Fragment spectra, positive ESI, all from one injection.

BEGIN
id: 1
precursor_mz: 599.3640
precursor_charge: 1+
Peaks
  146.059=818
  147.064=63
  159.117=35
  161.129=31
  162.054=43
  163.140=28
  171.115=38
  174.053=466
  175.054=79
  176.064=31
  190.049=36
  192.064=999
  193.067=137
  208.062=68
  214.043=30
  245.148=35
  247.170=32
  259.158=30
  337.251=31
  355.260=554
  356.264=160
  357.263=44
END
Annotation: Likely formula C34H47NO7 ([M+NH4]+, ion C34H51N2O7+). Estimated probability 0.94. RT 6.3 min.
Structure candidates for C34H47NO7 [M+NH4]+, most likely first: CC(CCC(=O)O)C1CCC2C3C(O)CC4CC(OC(=O)CC5C(=O)Nc6ccccc65)CCC4(C)C3CC(O)C12C (in silico) 15% | something else 85%
Peak formulas, by exact mass: 355.260: C19H35N2O4+ | 192.064: C10H10NO3+ | 162.054: C9H8NO2+ | 146.059: C9H8NO+

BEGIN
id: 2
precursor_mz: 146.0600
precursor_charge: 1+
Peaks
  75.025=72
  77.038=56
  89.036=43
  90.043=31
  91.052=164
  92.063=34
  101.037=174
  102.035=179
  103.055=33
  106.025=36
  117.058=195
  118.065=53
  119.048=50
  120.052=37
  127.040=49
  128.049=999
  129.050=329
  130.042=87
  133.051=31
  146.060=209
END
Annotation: The ion is C9H8NO+. May be an in-source fragment. Estimated probability 0.91. RT 3.2 min.
Peak formulas, by exact mass: 146.060: C9H8NO+ (precursor) | 128.049: C9H6N+ (loss of H2O) | 118.065: C8H8N+ (loss of CO) | 117.058: C8H7N+• | 77.038: C6H5+ (loss of C3H3NO)

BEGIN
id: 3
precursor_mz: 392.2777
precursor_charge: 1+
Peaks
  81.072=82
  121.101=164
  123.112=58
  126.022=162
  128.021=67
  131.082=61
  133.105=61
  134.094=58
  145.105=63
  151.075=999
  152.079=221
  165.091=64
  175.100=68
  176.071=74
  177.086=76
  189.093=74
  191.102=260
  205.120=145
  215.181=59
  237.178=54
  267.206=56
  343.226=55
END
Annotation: The ion is C23H38NO4+. Estimated probability 0.94. RT 6.9 min.
Peak formulas, by exact mass: 343.226: C22H31O3+ (loss of CH7NO) | 176.071: C10H10NO2+ | 165.091: C10H13O2+ | 151.075: C9H11O2+ | 121.101: C9H13+

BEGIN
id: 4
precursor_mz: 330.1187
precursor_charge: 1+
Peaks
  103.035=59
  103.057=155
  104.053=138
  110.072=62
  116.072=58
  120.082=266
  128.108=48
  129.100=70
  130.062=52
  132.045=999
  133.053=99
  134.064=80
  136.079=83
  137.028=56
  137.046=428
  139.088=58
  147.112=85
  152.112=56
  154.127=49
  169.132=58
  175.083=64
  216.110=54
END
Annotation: The ion is C15H16N5O4+. Estimated probability 0.91. RT 3.1 min.
Peak formulas, by exact mass: 175.083: C5H11N4O3+ (loss of C10H5NO) | 137.046: C5H5N4O+ (loss of C10H11NO3) | 132.045: C8H6NO+ (loss of C7H10N4O3)

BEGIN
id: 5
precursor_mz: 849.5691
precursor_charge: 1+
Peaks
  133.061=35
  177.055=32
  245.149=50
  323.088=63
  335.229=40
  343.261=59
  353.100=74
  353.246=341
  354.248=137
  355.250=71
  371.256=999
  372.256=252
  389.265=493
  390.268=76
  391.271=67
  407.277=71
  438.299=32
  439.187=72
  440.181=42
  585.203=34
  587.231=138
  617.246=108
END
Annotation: The ion is C48H81O12+. Estimated probability 0.93. RT 4.5 min.
Peak formulas, by exact mass: 407.277: C24H39O5+ | 371.256: C24H35O3+ | 353.246: C24H33O2+ | 353.100: C20H17O6+ | 343.261: C23H35O2+

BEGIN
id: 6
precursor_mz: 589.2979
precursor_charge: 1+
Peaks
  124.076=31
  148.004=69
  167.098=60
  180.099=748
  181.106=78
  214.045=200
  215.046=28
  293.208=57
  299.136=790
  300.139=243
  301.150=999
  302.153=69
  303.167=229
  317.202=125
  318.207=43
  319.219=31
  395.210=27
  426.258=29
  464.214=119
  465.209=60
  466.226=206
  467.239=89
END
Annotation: Likely formula C33H40N4O6 ([M+H]+, ion C33H41N4O6+). Estimated probability 0.96. RT 7.0 min.
Structure candidates for C33H40N4O6 [M+H]+, most likely first: C=CC1=C(C)C(Cc2[nH]c(Cc3[nH]c(CC4NC(=O)C(C)=C4C=C)c(C)c3CCC(=O)O)c(CCC(=O)O)c2C)NC1=O 30% | something else 70%
Peak formulas, by exact mass: 466.226: C30H30N2O3+• | 317.202: C22H25N2+ | 301.150: C12H21N4O5+ | 293.208: C13H29N2O5+ | 214.045: C7H8N3O5+

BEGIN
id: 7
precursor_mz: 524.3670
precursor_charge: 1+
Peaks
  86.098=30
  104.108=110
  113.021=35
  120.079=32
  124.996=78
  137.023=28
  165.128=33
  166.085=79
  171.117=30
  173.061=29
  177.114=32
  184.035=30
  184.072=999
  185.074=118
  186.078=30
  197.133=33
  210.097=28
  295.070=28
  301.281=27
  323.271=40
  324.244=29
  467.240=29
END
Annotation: The ion is C26H55NO7P+. Estimated probability 1.00. RT 7.3 min.
Peak formulas, by exact mass: 323.271: C17H40O3P+ | 184.072: C9H12O4+•

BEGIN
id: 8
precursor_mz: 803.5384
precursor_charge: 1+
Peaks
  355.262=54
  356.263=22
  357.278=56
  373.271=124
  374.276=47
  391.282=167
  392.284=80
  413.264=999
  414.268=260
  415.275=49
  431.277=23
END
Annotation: The ion is C48H76NaO8+. Estimated probability 1.00. RT 5.9 min.
Peak formulas, by exact mass: 413.264: C24H38NaO4+

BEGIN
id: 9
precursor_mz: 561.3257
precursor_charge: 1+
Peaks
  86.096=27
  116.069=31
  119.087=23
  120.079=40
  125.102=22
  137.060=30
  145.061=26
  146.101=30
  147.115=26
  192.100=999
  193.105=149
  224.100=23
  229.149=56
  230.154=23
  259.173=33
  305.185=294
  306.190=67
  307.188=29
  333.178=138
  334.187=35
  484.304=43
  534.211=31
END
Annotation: Likely formula C29H44N4O7 ([M+H]+, ion C29H45N4O7+). Estimated probability 0.91. RT 4.1 min.
Peak formulas, by exact mass: 305.185: C17H25N2O3+

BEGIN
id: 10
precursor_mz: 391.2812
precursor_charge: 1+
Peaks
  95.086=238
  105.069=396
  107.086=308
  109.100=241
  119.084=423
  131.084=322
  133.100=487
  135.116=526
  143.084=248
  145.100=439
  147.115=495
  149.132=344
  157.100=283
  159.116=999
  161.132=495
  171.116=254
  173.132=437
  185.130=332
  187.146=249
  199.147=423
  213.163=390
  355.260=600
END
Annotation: The ion is C24H39O4+. Estimated probability 1.00. RT 5.0 min.
Peak formulas, by exact mass: 355.260: C24H35O2+ (loss of 2 H2O) | 213.163: C16H21+ (loss of C8H18O4) | 199.147: C15H19+ (loss of C9H20O4) | 173.132: C13H17+ | 171.116: C13H15+ | 161.132: C12H17+ | 159.116: C12H15+ | 149.132: C11H17+ | 145.100: C11H13+ | 135.116: C10H15+ | 109.100: C8H13+ | 107.086: C8H11+ | 105.069: C8H9+ | 95.086: C7H11+

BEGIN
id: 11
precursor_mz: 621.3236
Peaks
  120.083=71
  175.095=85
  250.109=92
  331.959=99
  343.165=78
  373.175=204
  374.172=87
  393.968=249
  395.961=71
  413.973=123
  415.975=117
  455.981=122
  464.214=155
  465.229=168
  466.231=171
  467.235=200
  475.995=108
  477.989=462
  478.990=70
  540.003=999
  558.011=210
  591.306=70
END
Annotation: Not annotated. RT 4.5 min.

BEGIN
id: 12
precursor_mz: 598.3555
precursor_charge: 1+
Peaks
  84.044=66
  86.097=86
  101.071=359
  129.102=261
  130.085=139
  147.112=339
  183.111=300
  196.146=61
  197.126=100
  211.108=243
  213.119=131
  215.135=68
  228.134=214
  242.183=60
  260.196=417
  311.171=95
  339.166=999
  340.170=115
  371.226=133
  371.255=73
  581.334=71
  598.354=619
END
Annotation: Likely formula C27H47N7O8 ([M+H]+, ion C27H48N7O8+). Estimated probability 0.96. RT 3.1 min.
Structure candidates for C27H47N7O8 [M+H]+, most likely first: CC(C)CC(NC(=O)C(CCC(N)=O)NC(=O)C(NC(=O)C1CCC(=O)N1)C(C)C)C(=O)NC(CCCCN)C(=O)O (in silico) 8% | CCC(C)C(NC(=O)C(CCC(N)=O)NC(=O)C(NC(=O)C1CCC(=O)N1)C(C)C)C(=O)NC(CCCCN)C(=O)O (in silico) 5% | something else 87%
Peak formulas, by exact mass: 598.354: C27H48N7O8+ (precursor) | 339.166: C15H23N4O5+ | 260.196: C12H26N3O3+ | 228.134: C10H18N3O3+ | 213.119: C5H17N4O5+ | 211.108: C10H15N2O3+ | 197.126: C8H15N5O+• | 183.111: C7H13N5O+• | 147.112: C6H15N2O2+ | 130.085: C6H12NO2+ | 129.102: C6H13N2O+ | 101.071: C4H9N2O+ | 86.097: C5H12N+ | 84.044: C4H6NO+

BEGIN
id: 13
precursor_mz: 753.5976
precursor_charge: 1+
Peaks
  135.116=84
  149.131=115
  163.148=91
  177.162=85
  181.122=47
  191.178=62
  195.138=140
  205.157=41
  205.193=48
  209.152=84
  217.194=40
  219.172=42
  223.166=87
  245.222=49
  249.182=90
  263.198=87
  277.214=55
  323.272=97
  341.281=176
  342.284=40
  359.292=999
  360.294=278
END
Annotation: [2M+H]+, C24H40O3, CC(CCC(=O)O)C1CCC2C3CCC4CC(O)CCC4(C)C3CCC12C, Lithocholic acid [level 2]. RT 7.2 min.
Peak formulas, by exact mass: 359.292: C24H39O2+ | 323.272: C24H35+ | 277.214: C18H29O2+ | 217.194: C16H25+ | 205.157: C14H21O+ | 195.138: C12H19O2+ | 191.178: C14H23+ | 181.122: C11H17O2+ | 163.148: C12H19+ | 135.116: C10H15+

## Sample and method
Species: Mus musculus
Mass spectrometer: maXis
Preparation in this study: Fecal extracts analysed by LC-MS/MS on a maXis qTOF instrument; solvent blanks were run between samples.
Time: before antibiotics
Method: maXis qTOF, LC-MS/MS
Treatment: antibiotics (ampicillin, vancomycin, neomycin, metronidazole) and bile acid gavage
Material: feces
Title: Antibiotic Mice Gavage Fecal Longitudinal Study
